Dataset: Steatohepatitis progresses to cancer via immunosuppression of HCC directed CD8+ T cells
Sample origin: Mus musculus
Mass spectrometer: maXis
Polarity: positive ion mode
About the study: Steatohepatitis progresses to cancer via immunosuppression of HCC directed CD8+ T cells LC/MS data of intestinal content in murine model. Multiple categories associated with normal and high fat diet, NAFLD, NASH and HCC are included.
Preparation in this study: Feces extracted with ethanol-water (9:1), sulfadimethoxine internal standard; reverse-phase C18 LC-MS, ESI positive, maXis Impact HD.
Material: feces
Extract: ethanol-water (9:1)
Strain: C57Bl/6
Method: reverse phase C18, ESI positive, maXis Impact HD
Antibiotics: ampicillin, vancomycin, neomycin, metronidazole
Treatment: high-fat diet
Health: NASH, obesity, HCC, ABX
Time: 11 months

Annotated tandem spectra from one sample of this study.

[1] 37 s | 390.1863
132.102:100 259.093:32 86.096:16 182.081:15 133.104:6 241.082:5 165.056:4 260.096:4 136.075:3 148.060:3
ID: Ion C16H28N3O8+, likely [M+H]+ of C16H27N3O8; structure open. Estimated probability 0.99.
Peak formulas, by exact mass: 86.096: C5H12N+; 132.102: C6H14NO2+; 165.056: C9H9O3+; 182.081: C9H12NO3+; 241.082: C10H13N2O5+; 259.093: C10H15N2O6+

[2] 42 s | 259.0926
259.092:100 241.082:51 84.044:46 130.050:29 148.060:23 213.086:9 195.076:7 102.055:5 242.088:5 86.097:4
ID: Ion formula C10H15N2O6+; adduct and structure open. Estimated probability 1.00.
Peak formulas, by exact mass: 84.044: C4H6NO+; 86.097: C5H12N+; 102.055: C4H8NO2+; 130.050: C5H8NO3+; 148.060: C5H10NO4+; 195.076: C9H11N2O3+ (loss of CH2O2 + H2O); 213.086: C9H13N2O4+ (loss of CH2O2); 241.082: C10H13N2O5+ (loss of H2O); 259.092: C10H15N2O6+ precursor

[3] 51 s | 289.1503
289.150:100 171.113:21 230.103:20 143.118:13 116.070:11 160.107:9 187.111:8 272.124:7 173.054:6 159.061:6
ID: Ion C11H21N4O5+, likely [M+H]+ of C11H20N4O5; structure open. Estimated probability 0.93.
Peak formulas, by exact mass: 143.118: C7H15N2O+; 160.107: C6H14N3O2+; 171.113: C8H15N2O2+; 230.103: C10H16NO5+ (loss of CH5N3); 272.124: C11H18N3O5+ (loss of NH3); 289.150: C11H21N4O5+ precursor
Candidates for C11H20N4O5 [M+H]+, with the chance of each: 0.10 N=C(N)NCCCCC(=O)NC(CCC(=O)O)C(=O)O (in silico); 0.90 not listed

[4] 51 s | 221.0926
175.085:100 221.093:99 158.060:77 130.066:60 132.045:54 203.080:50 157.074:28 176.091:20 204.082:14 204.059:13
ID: Ion C11H13N2O3+, likely [M+H]+ of C11H12N2O3; structure open. Estimated probability 0.80.
Peak formulas, by exact mass: 130.066: C9H8N+ (loss of C2H5NO3); 132.045: C8H6NO+ (loss of C3H7NO2); 158.060: C10H8NO+ (loss of CH5NO2); 175.085: C10H11N2O+ (loss of CH2O2); 203.080: C11H11N2O2+ (loss of H2O); 221.093: C11H13N2O3+ precursor
Candidates for C11H12N2O3 [M+H]+, with the chance of each: 0.12 2-hydroxy-tryptophan, NC(Cc1c(O)[nH]c2ccccc12)C(=O)O; 0.06 Oxindolylalanine, NC(CC1C(=O)Nc2ccccc21)C(=O)O; 0.82 not listed

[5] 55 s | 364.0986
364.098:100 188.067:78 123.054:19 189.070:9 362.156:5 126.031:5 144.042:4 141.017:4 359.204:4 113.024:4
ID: Ion C12H18N3O10+, likely [M+H]+ of C12H17N3O10; structure open. Estimated probability 0.95.
Peak formulas, by exact mass: 113.024: C5H5O3+; 123.054: C6H7N2O+; 126.031: C4H4N3O2+; 144.042: C4H6N3O3+; 188.067: C6H10N3O4+; 364.098: C12H18N3O10+ precursor
Candidates for C12H17N3O10 [M+H]+, with the chance of each: 0.24 O=C(O)C1OC(OCCn2c([N+](=O)[O-])cnc2CO)C(O)C(O)C1O; 0.04 O=C(O)C1OC(OCc2ncc([N+](=O)[O-])n2CCO)C(O)C(O)C1O (in silico); 0.72 not listed

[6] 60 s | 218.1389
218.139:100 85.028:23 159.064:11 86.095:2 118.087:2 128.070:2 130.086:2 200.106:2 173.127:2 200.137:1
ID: Ion formula C10H20NO4+; adduct and structure open. Estimated probability 0.99.
Peak formulas, by exact mass: 85.028: C4H5O2+; 118.087: C5H12NO2+; 128.070: C6H10NO2+ (loss of C4H10O2); 130.086: C6H12NO2+ (loss of C4H8O2); 159.064: C7H11O4+ (loss of C3H9N); 218.139: C10H20NO4+ precursor

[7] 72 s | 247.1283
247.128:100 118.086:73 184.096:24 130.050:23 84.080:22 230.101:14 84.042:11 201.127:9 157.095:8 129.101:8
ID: Ion C10H19N2O5+, likely [M+H]+ of C10H18N2O5; structure open. Estimated probability 0.99.
Peak formulas, by exact mass: 84.080: C5H10N+; 118.086: C5H12NO2+; 129.101: C6H13N2O+; 130.050: C5H8NO3+; 184.096: C9H14NO3+ (loss of CH5NO2); 230.101: C10H16NO5+ (loss of NH3); 247.128: C10H19N2O5+ precursor
Candidates for C10H18N2O5 [M+H]+, with the chance of each: 0.31 gamma-glutamylvaline, CC(C)C(NC(=O)CCC(N)C(=O)O)C(=O)O; 0.13 2-amino-5-[[(1S)-1-carboxybutyl]amino]-5-oxopentanoic acid, CCCC(NC(=O)CCC(N)C(=O)O)C(=O)O; 0.56 not listed

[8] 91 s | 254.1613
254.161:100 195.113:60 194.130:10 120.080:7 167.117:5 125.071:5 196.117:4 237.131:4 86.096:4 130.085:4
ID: Ion C11H20N5O2+, likely [M+H]+ of C11H19N5O2; structure open. Estimated probability 0.92.
Peak formulas, by exact mass: 86.096: C5H12N+; 120.080: C8H10N+; 125.071: C6H9N2O+; 167.117: C9H15N2O+ (loss of C2H5N3O); 194.130: C10H16N3O+ (loss of CH4N2O); 195.113: C10H15N2O2+ (loss of CH5N3); 254.161: C11H20N5O2+ precursor
Candidates for C11H19N5O2 [M+H]+, with the chance of each: 0.59 Verpacamide A, NC(N)=NCCCC1NC(=O)C2CCCN2C1=O; 0.41 not listed

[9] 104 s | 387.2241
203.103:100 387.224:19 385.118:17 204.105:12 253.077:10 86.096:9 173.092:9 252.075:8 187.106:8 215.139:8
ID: Ion C17H31N4O6+, likely [M+H]+ of C17H30N4O6; structure open. Estimated probability 0.94.
Peak formulas, by exact mass: 86.096: C5H12N+; 173.092: C7H13N2O3+; 203.103: C8H15N2O4+; 215.139: C10H19N2O3+; 387.224: C17H31N4O6+ precursor
Candidates for C17H30N4O6 [M+H]+, with the chance of each: 0.07 CC(C)CC(N)C(=O)NC(C)C(=O)N1CCCC1C(=O)NC(CO)C(=O)O (in silico); 0.05 CCC(C)C(N)C(=O)NC(C)C(=O)N1CCCC1C(=O)NC(CO)C(=O)O (in silico); 0.88 not listed

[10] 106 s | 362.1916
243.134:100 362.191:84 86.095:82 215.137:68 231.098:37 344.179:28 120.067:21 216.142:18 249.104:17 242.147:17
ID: Ion C15H28N3O7+, likely [M+H]+ of C15H27N3O7; structure open. Estimated probability 0.95.
Peak formulas, by exact mass: 86.095: C5H12N+; 120.067: C4H10NO3+; 231.098: C9H15N2O5+; 243.134: C11H19N2O4+; 344.179: C15H26N3O6+ (loss of H2O); 362.191: C15H28N3O7+ precursor

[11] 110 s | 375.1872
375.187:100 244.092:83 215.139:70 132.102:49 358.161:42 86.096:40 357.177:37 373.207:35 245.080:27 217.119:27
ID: Ion C15H27N4O7+, likely [M+H]+ of C15H26N4O7; structure open. Estimated probability 0.94.
Peak formulas, by exact mass: 86.096: C5H12N+; 132.102: C6H14NO2+; 215.139: C10H19N2O3+; 217.119: C9H17N2O4+; 244.092: C9H14N3O5+; 357.177: C15H25N4O6+ (loss of H2O); 358.161: C15H24N3O7+ (loss of NH3); 375.187: C15H27N4O7+ precursor

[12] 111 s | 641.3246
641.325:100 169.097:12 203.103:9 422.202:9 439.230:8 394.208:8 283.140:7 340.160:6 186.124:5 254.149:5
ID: Ion C27H45N8O10+, likely [M+H]+ of C27H44N8O10; structure open. Estimated probability 0.92.
Peak formulas, by exact mass: 169.097: C8H13N2O2+; 186.124: C8H16N3O2+; 641.325: C27H45N8O10+ precursor

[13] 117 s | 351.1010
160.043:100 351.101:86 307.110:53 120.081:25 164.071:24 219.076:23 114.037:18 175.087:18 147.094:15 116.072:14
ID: Ion C16H19N2O5S+, likely [M+H]+ of C16H18N2O5S; structure open. Estimated probability 0.94.
Peak formulas, by exact mass: 114.037: C5H8NS+; 116.072: C5H10NO2+; 120.081: C8H10N+; 160.043: C6H10NO2S+; 164.071: C9H10NO2+; 175.087: C10H11N2O+; 219.076: C11H11N2O3+; 307.110: C15H19N2O3S+ (loss of CO2); 351.101: C16H19N2O5S+ precursor
Candidates for C16H18N2O5S [M+H]+, with the chance of each: 0.08 penicillin v, CC1(C)SC2C(NC(=O)COc3ccccc3)C(=O)N2C1C(=O)O; 0.06 Penicillin X, CC1(C)SC2C(NC(=O)Cc3ccc(O)cc3)C(=O)N2C1C(=O)O; 0.03 CC1CSC2C(NC(=O)C(O)c3ccccc3)C(=O)N2C1C(=O)O; 0.83 not listed

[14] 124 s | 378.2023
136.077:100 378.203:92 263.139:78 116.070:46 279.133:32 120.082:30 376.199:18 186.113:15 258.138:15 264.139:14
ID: Ion C19H28N3O5+, likely [M+H]+ of C19H27N3O5; structure open. Estimated probability 0.92.
Peak formulas, by exact mass: 116.070: C5H10NO2+; 120.082: C8H10N+; 136.077: C8H10NO+; 186.113: C9H16NO3+; 263.139: C14H19N2O3+; 264.139: C18H18NO+; 279.133: C14H19N2O4+ (loss of C5H9NO)
Candidates for C19H27N3O5 [M+H]+, with the chance of each: 0.13 Val-Tyr-Pro, CC(C)C(N)C(=O)NC(Cc1ccc(O)cc1)C(=O)N1CCCC1C(=O)O; 0.04 Tyr-Val-Pro, CC(C)C(NC(=O)C(N)Cc1ccc(O)cc1)C(=O)N1CCCC1C(=O)O; 0.83 not listed

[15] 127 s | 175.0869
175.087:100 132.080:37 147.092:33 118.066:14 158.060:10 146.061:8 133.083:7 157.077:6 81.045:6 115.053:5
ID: Ion formula C10H11N2O+; adduct and structure open. Estimated probability 0.99.
Peak formulas, by exact mass: 81.045: C4H5N2+ (loss of C6H6O); 115.053: C9H7+ (loss of CH4N2O); 118.066: C8H8N+ (loss of C2H3NO); 132.080: C9H10N+ (loss of HNCO); 146.061: C9H8NO+ (loss of CH3N); 147.092: C9H11N2+ (loss of CO); 157.077: C10H9N2+ (loss of H2O); 158.060: C10H8NO+ (loss of NH3); 175.087: C10H11N2O+ precursor

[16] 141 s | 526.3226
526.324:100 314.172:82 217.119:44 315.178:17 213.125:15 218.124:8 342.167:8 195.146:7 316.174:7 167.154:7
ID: Ion C25H44N5O7+, likely [M+H]+ of C25H43N5O7; structure open. Estimated probability 0.94.
Peak formulas, by exact mass: 167.154: C10H19N2+; 195.146: C6H19N4O3+; 213.125: C10H17N2O3+; 217.119: C9H17N2O4+; 314.172: C14H24N3O5+; 315.178: C16H27O6+; 342.167: C15H24N3O6+; 526.324: C25H44N5O7+ precursor
Candidates for C25H43N5O7 [M+H]+, with the chance of each: 0.10 CCC(C)C(NC(=O)C(N)C(C)C)C(=O)N1CCCC1C(=O)N1CCCC1C(=O)NC(C(=O)O)C(C)O (in silico); 0.07 CC(C)CC(NC(=O)C(N)C(C)C)C(=O)N1CCCC1C(=O)N1CCCC1C(=O)NC(C(=O)O)C(C)O (in silico); 0.83 not listed

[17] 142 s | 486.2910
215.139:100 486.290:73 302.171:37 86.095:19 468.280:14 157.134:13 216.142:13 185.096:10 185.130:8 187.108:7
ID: Ion C22H40N5O7+, likely [M+H]+ of C22H39N5O7; structure open. Estimated probability 0.95.
Peak formulas, by exact mass: 86.095: C5H12N+; 157.134: C8H17N2O+; 185.096: C13H13O+; 185.130: C9H17N2O2+; 187.108: C8H15N2O3+; 215.139: C10H19N2O3+; 468.280: C22H38N5O6+ (loss of H2O); 486.290: C22H40N5O7+ precursor
Candidates for C22H39N5O7 [M+H]+, with the chance of each: 0.09 CC(C)CC(N)C(=O)NC(C)C(=O)NC(CO)C(=O)N1CCCC1C(=O)NC(C(=O)O)C(C)C (in silico); 0.03 CC(C)CC(NC(=O)C(C)N)C(=O)NC(CO)C(=O)N1CCCC1C(=O)NC(C(=O)O)C(C)C (in silico); 0.88 not listed

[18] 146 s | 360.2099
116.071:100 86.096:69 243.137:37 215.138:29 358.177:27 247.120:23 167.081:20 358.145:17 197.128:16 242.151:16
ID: Ion C16H30N3O6+, likely [M+H]+ of C16H29N3O6; structure open. Estimated probability 0.93.
Peak formulas, by exact mass: 86.096: C5H12N+; 116.071: C5H10NO2+; 167.081: C8H11N2O2+; 197.128: C10H17N2O2+; 215.138: C10H19N2O3+; 242.151: C11H20N3O3+; 247.120: C11H19O6+

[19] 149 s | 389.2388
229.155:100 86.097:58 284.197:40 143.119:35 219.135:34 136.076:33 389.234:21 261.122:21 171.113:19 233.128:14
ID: Ion C17H33N4O6+, likely [M+H]+ of C17H32N4O6; structure open. Estimated probability 0.97.
Peak formulas, by exact mass: 86.097: C5H12N+; 136.076: C8H10NO+; 143.119: C7H15N2O+; 171.113: C8H15N2O2+; 219.135: C9H19N2O4+; 229.155: C11H21N2O3+; 284.197: C14H26N3O3+

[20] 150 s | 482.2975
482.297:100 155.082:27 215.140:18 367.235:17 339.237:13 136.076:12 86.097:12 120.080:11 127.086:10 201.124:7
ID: Ion C23H40N5O6+, likely [M+H]+ of C23H39N5O6; structure open. Estimated probability 0.93.
Peak formulas, by exact mass: 86.097: C5H12N+; 120.080: C8H10N+; 127.086: C6H11N2O+; 136.076: C8H10NO+; 155.082: C7H11N2O2+; 201.124: C9H17N2O3+; 215.140: C10H19N2O3+; 367.235: C18H31N4O4+; 482.297: C23H40N5O6+ precursor

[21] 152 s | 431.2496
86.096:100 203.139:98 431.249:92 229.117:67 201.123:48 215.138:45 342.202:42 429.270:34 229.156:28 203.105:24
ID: Ion C19H35N4O7+, likely [M+H]+ of C19H34N4O7; structure open. Estimated probability 0.97.
Peak formulas, by exact mass: 86.096: C5H12N+; 201.123: C9H17N2O3+; 203.139: C9H19N2O3+; 215.138: C10H19N2O3+; 229.156: C11H21N2O3+; 342.202: C16H28N3O5+ (loss of C3H7NO2); 431.249: C19H35N4O7+ precursor

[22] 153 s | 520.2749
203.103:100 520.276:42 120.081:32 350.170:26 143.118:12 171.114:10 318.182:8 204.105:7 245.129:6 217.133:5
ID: Ion C25H38N5O7+, likely [M+H]+ of C25H37N5O7; structure open. Likely class: Polypeptides. Estimated probability 0.99.
Peak formulas, by exact mass: 120.081: C8H10N+; 143.118: C7H15N2O+; 171.114: C8H15N2O2+; 203.103: C8H15N2O4+; 217.133: C13H17N2O+; 245.129: C14H17N2O2+; 318.182: C17H24N3O3+; 520.276: C25H38N5O7+ precursor

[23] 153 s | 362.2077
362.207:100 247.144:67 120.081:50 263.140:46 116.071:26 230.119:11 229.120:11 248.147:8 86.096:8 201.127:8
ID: Ion C19H28N3O4+, likely [M+H]+ of C19H27N3O4; structure open. Estimated probability 0.98.
Peak formulas, by exact mass: 86.096: C5H12N+; 116.071: C5H10NO2+; 120.081: C8H10N+; 201.127: C14H17O+; 229.120: C10H17N2O4+; 230.119: C14H16NO2+; 247.144: C14H19N2O2+; 263.140: C14H19N2O3+ (loss of C5H9NO); 362.207: C19H28N3O4+ precursor

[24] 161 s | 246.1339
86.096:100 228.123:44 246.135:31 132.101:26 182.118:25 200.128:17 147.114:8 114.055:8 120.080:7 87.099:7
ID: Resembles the [M+H]+ spectrum of 2-(3-carboxypropanoylamino)-3-methylpentanoic acid (CCC(C)C(NC(=O)CCC(=O)O)C(=O)O, m/z 232.1179); the precursor differs by +CH2. Likely C11H19NO5, observed as [M+H]+. Treat the relationship as a lead only.
Peak formulas, by exact mass: 86.096: C5H12N+; 114.055: C5H8NO2+; 132.101: C6H14NO2+; 182.118: C10H16NO2+ (loss of CH2O2 + H2O); 200.128: C10H18NO3+ (loss of CH2O2); 228.123: C11H18NO4+ (loss of H2O); 246.135: C11H20NO5+ precursor

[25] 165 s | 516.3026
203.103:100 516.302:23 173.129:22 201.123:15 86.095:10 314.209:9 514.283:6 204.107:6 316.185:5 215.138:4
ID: Ion C23H42N5O8+, likely [M+H]+ of C23H41N5O8; structure open. Likely class: Polypeptides. Estimated probability 0.96.
Peak formulas, by exact mass: 86.095: C5H12N+; 173.129: C8H17N2O2+; 201.123: C9H17N2O3+; 203.103: C8H15N2O4+; 516.302: C23H42N5O8+ precursor

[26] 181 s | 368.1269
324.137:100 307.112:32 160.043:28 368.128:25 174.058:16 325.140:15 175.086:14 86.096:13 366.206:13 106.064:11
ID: Ion C16H22N3O5S+, likely [M+H]+ of C16H21N3O5S; structure open. Estimated probability 0.96.
Peak formulas, by exact mass: 86.096: C5H12N+; 106.064: C7H8N+; 160.043: C6H10NO2S+; 174.058: C7H12NO2S+; 175.086: C10H11N2O+; 307.112: C15H19N2O3S+ (loss of CH3NO2); 324.137: C15H22N3O3S+ (loss of CO2); 368.128: C16H22N3O5S+ precursor
Candidates for C16H21N3O5S [M+H]+, with the chance of each: 0.51 CC1(C)SC(C(NC(=O)C(N)c2ccccc2)C(=O)O)NC1C(=O)O; 0.49 not listed

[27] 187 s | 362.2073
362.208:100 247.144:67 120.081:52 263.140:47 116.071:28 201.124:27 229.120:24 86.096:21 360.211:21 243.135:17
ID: Ion C19H28N3O4+, likely [M+H]+ of C19H27N3O4; structure open. Likely class: Carboxylic acids and derivatives. Estimated probability 0.95.
Peak formulas, by exact mass: 86.096: C5H12N+; 116.071: C5H10NO2+; 120.081: C8H10N+; 201.124: C9H17N2O3+; 229.120: C10H17N2O4+; 243.135: C11H19N2O4+; 247.144: C14H19N2O2+; 263.140: C14H19N2O3+ (loss of C5H9NO); 362.208: C19H28N3O4+ precursor

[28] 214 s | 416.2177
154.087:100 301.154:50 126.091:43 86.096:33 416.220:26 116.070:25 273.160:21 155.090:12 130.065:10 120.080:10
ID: Ion C22H30N3O5+, likely [M+H]+ of C22H29N3O5; structure open. Estimated probability 0.91.
Peak formulas, by exact mass: 86.096: C5H12N+; 116.070: C5H10NO2+; 120.080: C8H10N+; 126.091: C7H12NO+; 130.065: C9H8N+; 154.087: C8H12NO2+; 273.160: C16H21N2O2+; 301.154: C17H21N2O3+; 416.220: C22H30N3O5+ precursor
Candidates for C22H29N3O5 [M+H]+, with the chance of each: 0.12 CCC(=O)N1CCCC1C(=O)NC(Cc1ccccc1)C(=O)N1CCCC1C(=O)O (in silico); 0.88 not listed

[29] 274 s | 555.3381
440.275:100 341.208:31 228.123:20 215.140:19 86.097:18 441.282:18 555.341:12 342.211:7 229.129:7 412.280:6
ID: Ion C27H47N4O8+, likely [M+H]+ of C27H46N4O8; structure open. Estimated probability 0.92.
Peak formulas, by exact mass: 86.097: C5H12N+; 215.140: C10H19N2O3+; 228.123: C11H18NO4+; 341.208: C17H29N2O5+; 412.280: C21H38N3O5+; 440.275: C22H38N3O6+; 555.341: C27H47N4O8+ precursor

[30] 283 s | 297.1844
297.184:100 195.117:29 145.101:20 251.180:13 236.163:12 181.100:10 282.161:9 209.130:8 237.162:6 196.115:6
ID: Ion formula C20H25O2+; adduct and structure open. Estimated probability 0.95.
Peak formulas, by exact mass: 145.101: C11H13+; 195.117: C15H15+; 251.180: C19H23+ (loss of CH2O2); 297.184: C20H25O2+ precursor
Candidates for C20H28O4 [M+H-2H2O]+, with the chance of each: 0.21 CC(C)(O)c1ccc2c(c1)C(O)CC1C(C)(C(=O)O)CCCC21C; 0.79 not listed

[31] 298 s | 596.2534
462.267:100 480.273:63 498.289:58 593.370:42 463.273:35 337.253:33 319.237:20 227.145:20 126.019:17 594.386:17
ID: Ion formula C26H46NO10S2+; adduct and structure open. Likely class: Steroids and steroid derivatives. Estimated probability 0.91.
Peak formulas, by exact mass: 126.019: C5H4NO3+; 498.289: C26H44NO6S+ (loss of H2O4S)
Candidates for C26H45NO10S2 [M+H]+, with the chance of each: 0.15 3-Sulfocholyltaurine, CC(CCC(=O)NCCS(=O)(=O)O)C1CCC2C3C(O)CC4CC(OS(=O)(=O)O)CCC4(C)C3CC(O)C12C; 0.03 CC(CCC(=O)NCCS(=O)(=O)O)C1CCC2C3C(OS(=O)(=O)O)C(O)C4CC(O)CCC4(C)C3CCC12C; 0.03 CC(CCC(=O)NCCS(=O)(=O)O)C1CCC2C3C(OS(=O)(=O)O)CC4CC(O)CCC4(C)C3CC(O)C12C; 0.79 not listed

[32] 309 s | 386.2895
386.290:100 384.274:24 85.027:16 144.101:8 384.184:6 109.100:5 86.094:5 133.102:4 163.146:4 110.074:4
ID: CAR 14:1;O, C21H39NO5, [M+H]+; acylcarnitine by its class-specific fragments. The places of the oxygens and of any double bond are not determined.
Peak formulas, by exact mass: 85.027: C4H5O2+; 109.100: C8H13+; 133.102: C10H13+; 144.101: C7H14NO2+; 386.290: C21H40NO5+ precursor

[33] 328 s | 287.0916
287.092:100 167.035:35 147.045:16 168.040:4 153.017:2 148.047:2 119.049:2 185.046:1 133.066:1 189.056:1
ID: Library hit: Sakuranetin; C16H14O5; [M+H]+; COc1cc(O)c2c(c1)OC(c1ccc(O)cc1)CC2=O.
Peak formulas, by exact mass: 119.049: C8H7O+; 147.045: C9H7O2+; 167.035: C8H7O4+; 189.056: C11H9O3+ (loss of C5H6O2); 287.092: C16H15O5+ precursor

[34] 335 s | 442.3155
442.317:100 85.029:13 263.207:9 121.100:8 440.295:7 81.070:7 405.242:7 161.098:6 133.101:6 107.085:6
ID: Level 3: CAR 17:2;O2 | C24H43NO6 | [M+H]+. Only the carbons, unsaturation and extra oxygens of the chain are known.
Peak formulas, by exact mass: 81.070: C6H9+; 85.029: C4H5O2+; 107.085: C8H11+; 121.100: C9H13+; 133.101: C10H13+; 161.098: C11H13O+; 442.317: C24H44NO6+ precursor

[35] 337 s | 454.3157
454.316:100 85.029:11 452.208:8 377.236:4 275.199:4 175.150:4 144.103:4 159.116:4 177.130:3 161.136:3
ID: Level 3: CAR 18:3;O2 | C25H43NO6 | [M+H]+.
Peak formulas, by exact mass: 85.029: C4H5O2+; 144.103: C7H14NO2+; 159.116: C12H15+; 175.150: C13H19+; 177.130: C12H17O+; 275.199: C18H27O2+; 377.236: C22H33O5+ (loss of C3H11NO); 454.316: C25H44NO6+ precursor

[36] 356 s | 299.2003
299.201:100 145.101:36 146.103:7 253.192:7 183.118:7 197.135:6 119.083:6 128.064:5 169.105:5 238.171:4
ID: Ion formula C20H27O2+; adduct and structure open. Estimated probability 0.90.
Peak formulas, by exact mass: 145.101: C11H13+; 183.118: C14H15+; 197.135: C15H17+; 299.201: C20H27O2+ precursor

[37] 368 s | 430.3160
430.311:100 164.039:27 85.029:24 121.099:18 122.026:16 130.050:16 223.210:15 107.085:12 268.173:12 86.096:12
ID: [M+H]+ of CAR 16:1;O2, C23H43NO6 (rule-based lipid annotation).
Peak formulas, by exact mass: 85.029: C4H5O2+; 86.096: C5H12N+; 107.085: C8H11+; 130.050: C5H8NO3+

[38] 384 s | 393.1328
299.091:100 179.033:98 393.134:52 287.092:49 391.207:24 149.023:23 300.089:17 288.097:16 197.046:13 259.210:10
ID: Ion C23H21O6+, likely [M+H]+ of C23H20O6; structure open. Estimated probability 0.93.
Peak formulas, by exact mass: 149.023: C8H5O3+; 179.033: C9H7O4+; 197.046: C9H9O5+; 287.092: C16H15O5+; 299.091: C17H15O5+ (loss of C6H6O); 393.134: C23H21O6+ precursor
Candidates for C23H20O6 [M+H]+, with the chance of each: 0.38 COc1cc(O)c(Cc2ccccc2O)c(O)c1C(=O)C=Cc1ccc(O)cc1; 0.06 COc1cc(O)c(Cc2cccc(O)c2O)c(O)c1C(=O)C=Cc1ccccc1; 0.56 not listed
